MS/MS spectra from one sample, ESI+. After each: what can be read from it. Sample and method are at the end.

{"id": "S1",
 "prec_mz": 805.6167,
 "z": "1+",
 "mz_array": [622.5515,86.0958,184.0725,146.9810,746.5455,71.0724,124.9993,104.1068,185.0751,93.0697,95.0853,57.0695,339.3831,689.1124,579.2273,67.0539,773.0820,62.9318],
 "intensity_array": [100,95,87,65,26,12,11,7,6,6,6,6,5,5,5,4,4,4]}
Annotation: [M+Na]+ of SM 40:3;O2, C45H87N2O6P. Estimated probability 0.98. RT 15.5 min.
Peak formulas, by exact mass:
  622.5515 = C42H72NO2+
  146.9810 = C2H5NaO4P+
  104.1068 = C5H14NO+
  95.0853 = C7H11+
  93.0697 = C7H9+
  86.0958 = C5H12N+
  67.0539 = C5H7+
  57.0695 = C4H9+

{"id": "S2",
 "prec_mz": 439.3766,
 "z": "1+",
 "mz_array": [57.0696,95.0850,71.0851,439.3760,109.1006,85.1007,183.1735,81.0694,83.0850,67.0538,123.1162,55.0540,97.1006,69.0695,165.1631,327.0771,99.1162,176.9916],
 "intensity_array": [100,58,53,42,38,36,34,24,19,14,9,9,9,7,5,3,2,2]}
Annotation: Composition C27H51O4+; not identified further. Class: Glycerolipids. Estimated probability 0.98. RT 15.5 min.
Peak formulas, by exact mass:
  439.3760 = precursor
  183.1735 = C12H23O+
  165.1631 = C12H21+
  123.1162 = C9H15+
  109.1006 = C8H13+
  97.1006 = C7H13+
  95.0850 = C7H11+
  85.1007 = C6H13+
  83.0850 = C6H11+
  81.0694 = C6H9+
  71.0851 = C5H11+
  69.0695 = C5H9+
  67.0538 = C5H7+
  57.0696 = C4H9+
  55.0540 = C4H7+

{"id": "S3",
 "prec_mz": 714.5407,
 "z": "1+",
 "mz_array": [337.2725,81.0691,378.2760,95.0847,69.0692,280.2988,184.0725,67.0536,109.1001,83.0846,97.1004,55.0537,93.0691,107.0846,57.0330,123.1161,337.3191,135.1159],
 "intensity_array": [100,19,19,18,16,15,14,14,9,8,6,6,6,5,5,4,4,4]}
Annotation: Composition C40H77NO7P+; not identified further. Class: Glycerophospholipids. Estimated probability 0.98. RT 15.6 min.
Peak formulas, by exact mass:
  378.2760 = C26H36NO+
  337.2725 = C21H37O3+
  280.2988 = C19H38N+
  184.0725 = C5H15NO4P+
  135.1159 = C10H15+
  123.1161 = C9H15+
  109.1001 = C8H13+
  107.0846 = C8H11+
  97.1004 = C7H13+
  95.0847 = C7H11+
  93.0691 = C7H9+
  83.0846 = C6H11+
  81.0691 = C6H9+
  69.0692 = C5H9+
  67.0536 = C5H7+
  57.0330 = C3H5O+
  55.0537 = C4H7+

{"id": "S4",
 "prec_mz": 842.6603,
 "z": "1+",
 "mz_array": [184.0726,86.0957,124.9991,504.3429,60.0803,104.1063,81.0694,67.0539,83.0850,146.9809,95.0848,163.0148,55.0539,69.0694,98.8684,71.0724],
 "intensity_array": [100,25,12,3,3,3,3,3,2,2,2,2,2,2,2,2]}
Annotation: C48H93NO8P+; most likely C48H92NO8P as [M+H]+. No structure assigned. Class: Glycerophospholipids. Estimated probability 0.97. RT 15.6 min.
Peak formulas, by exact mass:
  184.0726 = C5H15NO4P+
  124.9991 = C2H6O4P+
  86.0957 = C5H12N+

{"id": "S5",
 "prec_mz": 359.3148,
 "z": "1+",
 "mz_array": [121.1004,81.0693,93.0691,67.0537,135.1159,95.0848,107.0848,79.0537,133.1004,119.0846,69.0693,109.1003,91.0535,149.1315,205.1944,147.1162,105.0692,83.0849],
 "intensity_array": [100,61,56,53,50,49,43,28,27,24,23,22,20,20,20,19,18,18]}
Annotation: Level 3: related to MG 16:1, with +C2H6 (+30.0470 Da). Formula C21H42O4, [M+H]+. The link is tentative. RT 15.8 min.
Peak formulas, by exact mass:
  149.1315 = C11H17+
  147.1162 = C11H15+
  135.1159 = C10H15+
  133.1004 = C10H13+
  121.1004 = C9H13+
  119.0846 = C9H11+
  109.1003 = C8H13+
  107.0848 = C8H11+
  105.0692 = C8H9+
  95.0848 = C7H11+
  93.0691 = C7H9+
  83.0849 = C6H11+
  81.0693 = C6H9+
  79.0537 = C6H7+
  69.0693 = C5H9+
  67.0537 = C5H7+

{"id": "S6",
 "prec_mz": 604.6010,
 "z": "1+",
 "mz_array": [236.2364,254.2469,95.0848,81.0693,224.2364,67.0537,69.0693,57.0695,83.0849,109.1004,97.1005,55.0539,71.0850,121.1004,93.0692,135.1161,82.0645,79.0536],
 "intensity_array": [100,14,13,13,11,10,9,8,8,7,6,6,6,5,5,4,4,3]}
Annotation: C40H78NO2+; most likely C40H79NO3 as [M+H-H2O]+. No structure assigned. Class: Sphingolipids. Estimated probability 0.96. RT 16.2 min.
Peak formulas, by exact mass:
  254.2469 = C16H32NO+
  236.2364 = C16H30N+
  224.2364 = C15H30N+
  135.1161 = C10H15+
  121.1004 = C9H13+
  109.1004 = C8H13+
  97.1005 = C7H13+
  95.0848 = C7H11+
  93.0692 = C7H9+
  83.0849 = C6H11+
  81.0693 = C6H9+
  71.0850 = C5H11+
  69.0693 = C5H9+
  67.0537 = C5H7+
  57.0695 = C4H9+
  55.0539 = C4H7+

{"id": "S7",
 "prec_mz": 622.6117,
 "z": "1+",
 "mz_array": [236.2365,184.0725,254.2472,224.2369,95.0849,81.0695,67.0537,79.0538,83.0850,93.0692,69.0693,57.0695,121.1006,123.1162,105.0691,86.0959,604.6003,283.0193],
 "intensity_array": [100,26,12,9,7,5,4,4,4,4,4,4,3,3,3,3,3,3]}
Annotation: C40H80NO3+; most likely C40H79NO3 as [M+H]+. No structure assigned. Class: Sphingolipids. Estimated probability 0.98. RT 16.2 min.
Peak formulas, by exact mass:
  236.2365 = C16H30N+
  95.0849 = C7H11+
  93.0692 = C7H9+
  83.0850 = C6H11+
  81.0695 = C6H9+
  79.0538 = C6H7+
  67.0537 = C5H7+

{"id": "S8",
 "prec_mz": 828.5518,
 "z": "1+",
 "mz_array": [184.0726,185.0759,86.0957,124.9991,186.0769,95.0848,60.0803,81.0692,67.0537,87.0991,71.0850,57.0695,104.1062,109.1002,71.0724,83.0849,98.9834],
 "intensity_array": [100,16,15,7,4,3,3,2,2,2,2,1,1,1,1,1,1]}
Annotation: Level 3: PC 40:9 | C48H78NO8P | [M+H]+. Sum composition; the individual chains are not resolved. RT 16.2 min.
Peak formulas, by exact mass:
  184.0726 = C5H15NO4P+
  124.9991 = C2H6O4P+
  86.0957 = C5H12N+

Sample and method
Species: Homo sapiens
Instrument: Orbitrap Fusion Lumos
Material: plasma (NIST RM 8231 suite)
Extract: cold ethanol protein precipitation
Method: C18 HSS T3, positive mode
Group: suite 2 material C
Data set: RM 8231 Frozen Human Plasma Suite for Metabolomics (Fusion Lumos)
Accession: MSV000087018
